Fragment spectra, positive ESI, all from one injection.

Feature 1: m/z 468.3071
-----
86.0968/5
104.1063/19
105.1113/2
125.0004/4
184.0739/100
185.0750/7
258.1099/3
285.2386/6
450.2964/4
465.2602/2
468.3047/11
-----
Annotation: [M+H]+ of LPC 14:0, C22H46NO7P (rule-based lipid annotation). The spectrum gives chain length, not branching or attachment site. Elutes at 390 s.
Assigned peaks: 468.3047 = C22H47NO7P+ (precursor); 285.2386 = C17H33O3+; 125.0004 = C2H6O4P+; 104.1063 = C5H14NO+; 86.0968 = C5H12N+

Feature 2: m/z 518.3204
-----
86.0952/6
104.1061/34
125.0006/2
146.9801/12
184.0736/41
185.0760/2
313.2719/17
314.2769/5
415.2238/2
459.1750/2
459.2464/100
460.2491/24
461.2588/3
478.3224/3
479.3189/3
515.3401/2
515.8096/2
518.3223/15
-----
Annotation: Level 3: C24H50NO7P | [M+Na]+ | LPC 16:0 or isomer. Branching and the place of the chain on the backbone are not determined. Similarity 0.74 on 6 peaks. Elutes at 425 s.
Assigned peaks: 518.3223 = C24H50NNaO7P+ (precursor); 459.2464 = C21H41NaO7P+; 415.2238 = C19H37NaO6P+; 313.2719 = C19H37O3+; 104.1061 = C5H14NO+; 86.0952 = C5H12N+

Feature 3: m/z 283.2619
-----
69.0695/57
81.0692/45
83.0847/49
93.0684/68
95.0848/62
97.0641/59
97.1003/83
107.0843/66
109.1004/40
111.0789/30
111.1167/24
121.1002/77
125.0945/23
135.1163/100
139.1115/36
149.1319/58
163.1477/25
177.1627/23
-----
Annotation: The ion is C18H35O2+. Confidence 1.00. Elutes at 464 s.
Assigned peaks: 149.1319 = C11H17+; 139.1115 = C9H15O+; 135.1163 = C10H15+; 125.0945 = C8H13O+; 121.1002 = C9H13+; 111.1167 = C8H15+; 111.0789 = C7H11O+; 109.1004 = C8H13+; 107.0843 = C8H11+; 97.1003 = C7H13+; 97.0641 = C6H9O+; 95.0848 = C7H11+; 93.0684 = C7H9+; 83.0847 = C6H11+; 81.0692 = C6H9+; 69.0695 = C5H9+

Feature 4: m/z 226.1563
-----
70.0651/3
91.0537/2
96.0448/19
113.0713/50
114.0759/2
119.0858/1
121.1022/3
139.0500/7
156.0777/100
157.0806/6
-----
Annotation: Ion C11H20N3O2+, likely [M+H]+ of C11H19N3O2; structure open. Confidence 0.98. Elutes at 253 s.
Possible structures for C11H19N3O2 [M+H]+ (probability): CCCC(C)C1(CC)C(=N)NC(O)=NC1=O 0.38; none of these 0.62
Assigned peaks: 156.0777 = C6H10N3O2+; 139.0500 = C6H7N2O2+; 113.0713 = C5H9N2O+; 96.0448 = C5H6NO+

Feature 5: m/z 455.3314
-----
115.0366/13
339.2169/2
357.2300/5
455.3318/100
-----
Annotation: Ion C24H48NaO6+, likely [M+Na]+ of C24H48O6; structure open. Confidence 0.92. Elutes at 468 s.
Assigned peaks: 455.3318 = C24H48NaO6+ (precursor); 339.2169 = C17H32NaO5+; 115.0366 = C3H8NaO3+

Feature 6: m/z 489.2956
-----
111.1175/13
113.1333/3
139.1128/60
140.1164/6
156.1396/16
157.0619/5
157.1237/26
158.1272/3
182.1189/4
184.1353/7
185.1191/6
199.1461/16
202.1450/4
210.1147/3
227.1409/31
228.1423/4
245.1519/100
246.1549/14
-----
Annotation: The ion is C22H41N4O8+. Confidence 0.92. Elutes at 302 s.
Assigned peaks: 202.1450 = C10H20NO3+; 157.1237 = C9H17O2+; 157.0619 = C6H9N2O3+; 156.1396 = C9H18NO+; 139.1128 = C9H15O+; 111.1175 = C8H15+

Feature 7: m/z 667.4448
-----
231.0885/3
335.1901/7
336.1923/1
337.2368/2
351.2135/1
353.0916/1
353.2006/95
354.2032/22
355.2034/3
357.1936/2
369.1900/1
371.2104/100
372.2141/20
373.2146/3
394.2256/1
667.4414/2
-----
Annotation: No confident match or formula. Elutes at 372 s.

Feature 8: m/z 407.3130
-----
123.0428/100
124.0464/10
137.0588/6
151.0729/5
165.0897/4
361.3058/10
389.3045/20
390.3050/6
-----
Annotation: Ion C25H43O4+, likely [M+H]+ of C25H42O4; structure open. Confidence 0.96. Elutes at 488 s.
Assigned peaks: 389.3045 = C25H41O3+; 361.3058 = C24H41O2+; 137.0588 = C8H9O2+; 123.0428 = C7H7O2+

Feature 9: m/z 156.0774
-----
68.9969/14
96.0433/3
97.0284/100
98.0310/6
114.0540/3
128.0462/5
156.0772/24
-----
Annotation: Ion C6H10N3O2+, likely [M+H]+ of C6H9N3O2; structure open. Confidence 0.95. Elutes at 276 s.
Assigned peaks: 156.0772 = C6H10N3O2+ (precursor); 128.0462 = C4H6N3O2+; 97.0284 = C5H5O2+; 68.9969 = C3HO2+

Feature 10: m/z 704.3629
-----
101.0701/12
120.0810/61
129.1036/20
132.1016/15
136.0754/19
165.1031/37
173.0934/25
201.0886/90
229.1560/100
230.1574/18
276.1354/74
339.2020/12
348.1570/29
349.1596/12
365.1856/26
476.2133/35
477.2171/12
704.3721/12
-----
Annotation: Ion C33H50N7O10+, likely [M+H]+ of C33H49N7O10; structure open. Class: Polypeptides. Confidence 0.96. Elutes at 265 s.
Assigned peaks: 173.0934 = C7H13N2O3+; 165.1031 = C9H13N2O+; 136.0754 = C8H10NO+; 132.1016 = C6H14NO2+; 129.1036 = C6H13N2O+; 120.0810 = C8H10N+; 101.0701 = C4H9N2O+

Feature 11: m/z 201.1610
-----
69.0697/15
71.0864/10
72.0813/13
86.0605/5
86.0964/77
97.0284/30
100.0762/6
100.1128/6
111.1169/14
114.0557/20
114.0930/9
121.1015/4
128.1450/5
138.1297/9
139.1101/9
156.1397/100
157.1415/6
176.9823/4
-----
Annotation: The ion is C10H21N2O2+. Confidence 0.96. Elutes at 258 s.
Assigned peaks: 156.1397 = C9H18NO+; 139.1101 = C9H15O+; 128.1450 = C8H18N+; 121.1015 = C9H13+; 114.0930 = C6H12NO+; 114.0557 = C5H8NO2+; 111.1169 = C8H15+; 100.1128 = C6H14N+; 100.0762 = C5H10NO+; 97.0284 = C5H5O2+; 86.0964 = C5H12N+; 86.0605 = C4H8NO+; 72.0813 = C4H10N+; 71.0864 = C5H11+; 69.0697 = C5H9+

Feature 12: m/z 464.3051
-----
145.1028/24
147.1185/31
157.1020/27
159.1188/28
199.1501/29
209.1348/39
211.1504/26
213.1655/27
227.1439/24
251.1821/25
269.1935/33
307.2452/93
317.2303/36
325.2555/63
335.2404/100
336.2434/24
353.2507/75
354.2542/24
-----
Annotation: The ion is C26H42NO6+. Class: Steroids and steroid derivatives. Confidence 1.00. Elutes at 294 s.
Assigned peaks: 353.2507 = C24H33O2+; 325.2555 = C23H33O+; 317.2303 = C17H33O5+; 251.1821 = C12H27O5+; 227.1439 = C16H19O+; 213.1655 = C16H21+; 199.1501 = C15H19+; 157.1020 = C12H13+; 147.1185 = C11H15+; 145.1028 = C11H13+

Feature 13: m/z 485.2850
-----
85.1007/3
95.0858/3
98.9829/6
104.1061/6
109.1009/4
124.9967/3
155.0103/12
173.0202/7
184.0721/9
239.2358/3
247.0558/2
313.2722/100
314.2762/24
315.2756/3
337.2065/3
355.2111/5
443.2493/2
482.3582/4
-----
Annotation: Tentative: LPG 16:0 (C22H45O9P, [M+H]+). Branching and the place of the chain on the backbone are not determined. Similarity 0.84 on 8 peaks. Elutes at 446 s.
Assigned peaks: 313.2722 = C19H37O3+; 239.2358 = C16H31O+; 173.0202 = C3H10O6P+; 155.0103 = C3H8O5P+; 109.1009 = C8H13+

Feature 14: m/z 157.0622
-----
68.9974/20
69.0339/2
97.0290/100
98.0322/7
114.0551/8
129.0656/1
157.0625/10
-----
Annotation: The ion is C6H9N2O3+. May be an in-source fragment. Confidence 1.00. Elutes at 296 s.
Assigned peaks: 114.0551 = C5H8NO2+; 97.0290 = C5H5O2+; 68.9974 = C3HO2+

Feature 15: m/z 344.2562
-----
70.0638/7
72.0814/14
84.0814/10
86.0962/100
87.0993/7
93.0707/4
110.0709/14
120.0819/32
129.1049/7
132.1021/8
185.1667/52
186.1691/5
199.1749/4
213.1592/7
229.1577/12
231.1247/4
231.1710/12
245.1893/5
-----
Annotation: Ion C17H34N3O4+, likely [M+H]+ of C17H33N3O4; structure open. Confidence 0.95. Elutes at 257 s.
Assigned peaks: 231.1710 = C11H23N2O3+; 229.1577 = C16H21O+; 213.1592 = C11H21N2O2+; 185.1667 = C10H21N2O+; 132.1021 = C6H14NO2+; 120.0819 = C8H10N+; 110.0709 = C5H8N3+; 93.0707 = C7H9+; 86.0962 = C5H12N+; 84.0814 = C5H10N+; 72.0814 = C4H10N+; 70.0638 = C4H8N+

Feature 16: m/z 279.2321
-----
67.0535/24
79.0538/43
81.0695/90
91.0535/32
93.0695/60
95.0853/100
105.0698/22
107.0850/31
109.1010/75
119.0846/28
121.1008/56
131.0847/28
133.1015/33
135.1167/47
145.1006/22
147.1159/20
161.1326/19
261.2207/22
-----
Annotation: The ion is C18H31O2+. Confidence 1.00. Elutes at 371 s.
Assigned peaks: 261.2207 = C18H29O+; 161.1326 = C12H17+; 147.1159 = C11H15+; 145.1006 = C11H13+; 135.1167 = C10H15+; 133.1015 = C10H13+; 131.0847 = C10H11+; 121.1008 = C9H13+; 119.0846 = C9H11+; 109.1010 = C8H13+; 107.0850 = C8H11+; 105.0698 = C8H9+; 95.0853 = C7H11+; 93.0695 = C7H9+; 91.0535 = C7H7+; 81.0695 = C6H9+; 79.0538 = C6H7+; 67.0535 = C5H7+

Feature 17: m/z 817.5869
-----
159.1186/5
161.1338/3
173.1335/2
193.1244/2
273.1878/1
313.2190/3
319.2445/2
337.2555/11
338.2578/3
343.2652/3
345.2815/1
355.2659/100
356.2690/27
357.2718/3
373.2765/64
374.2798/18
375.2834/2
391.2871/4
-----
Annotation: C24H40O5, seen as [2M+H]+. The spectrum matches Muricholic acid, CC(CCC(=O)O)C1CCC2C3C(O)C(O)C4CC(O)CCC4(C)C3CCC12C (MSI level 2). Could also be 1beta,3alpha,7alpha-Trihydroxy-5beta-cholan-24-oic Acid (CC(CCC(=O)O)C1CCC2C3C(O)CC4CC(O)CC(O)C4(C)C3CCC12C). Elutes at 311 s.
Assigned peaks: 391.2871 = C24H39O4+; 373.2765 = C24H37O3+; 355.2659 = C24H35O2+; 345.2815 = C23H37O2+; 343.2652 = C23H35O2+; 313.2190 = C21H29O2+; 173.1335 = C13H17+; 161.1338 = C12H17+

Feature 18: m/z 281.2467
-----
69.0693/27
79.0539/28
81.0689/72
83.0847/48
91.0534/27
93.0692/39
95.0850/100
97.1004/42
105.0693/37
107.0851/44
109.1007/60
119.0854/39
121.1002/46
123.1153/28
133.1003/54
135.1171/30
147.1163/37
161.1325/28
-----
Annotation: The ion is C18H33O2+. Confidence 1.00. Elutes at 434 s.
Assigned peaks: 147.1163 = C11H15+; 135.1171 = C10H15+; 133.1003 = C10H13+; 123.1153 = C9H15+; 121.1002 = C9H13+; 119.0854 = C9H11+; 109.1007 = C8H13+; 107.0851 = C8H11+; 105.0693 = C8H9+; 97.1004 = C7H13+; 95.0850 = C7H11+; 93.0692 = C7H9+; 91.0534 = C7H7+; 83.0847 = C6H11+; 81.0689 = C6H9+; 79.0539 = C6H7+; 69.0693 = C5H9+

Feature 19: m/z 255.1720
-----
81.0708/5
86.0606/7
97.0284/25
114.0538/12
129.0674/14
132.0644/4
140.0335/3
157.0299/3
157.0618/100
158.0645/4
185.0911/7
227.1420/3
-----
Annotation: Ion C13H23N2O3+, likely [M+H]+ of C13H22N2O3; structure open. Confidence 0.96. Elutes at 317 s.
Possible structures for C13H22N2O3 [M+H]+ (probability): 1,5-diethyl-5-pentan-2-yl-1,3-diazinane-2,4,6-trione, CCCC(C)C1(CC)C(=O)NC(=O)N(CC)C1=O 0.13; 5,5-diethyl-1-pentan-3-yl-1,3-diazinane-2,4,6-trione, CCC(CC)N1C(=O)NC(=O)C(CC)(CC)C1=O 0.04; none of these 0.83
Assigned peaks: 185.0911 = C8H13N2O3+; 157.0618 = C6H9N2O3+; 129.0674 = C5H9N2O2+; 114.0538 = C5H8NO2+; 97.0284 = C5H5O2+; 86.0606 = C4H8NO+; 81.0708 = C6H9+

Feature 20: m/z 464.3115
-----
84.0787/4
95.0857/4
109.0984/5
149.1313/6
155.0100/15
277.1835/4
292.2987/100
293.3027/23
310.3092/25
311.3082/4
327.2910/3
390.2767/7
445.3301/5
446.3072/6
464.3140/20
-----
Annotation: [M+H]+ of LPE O-18:2, C23H46NO6P; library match, given at the level the spectrum supports. Double-bond position and branching are not determined. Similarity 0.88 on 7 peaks. Elutes at 441 s.
Assigned peaks: 464.3140 = C23H47NO6P+ (precursor); 446.3072 = C23H45NO5P+; 390.2767 = C20H41NO4P+; 310.3092 = C20H40NO+; 292.2987 = C20H38N+; 155.0100 = C3H8O5P+

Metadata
Source: Rattus norvegicus
MS platform: impact
Method: C18 reversed-phase UHPLC, positive mode, Bruker maXis Impact
Material: cecal content
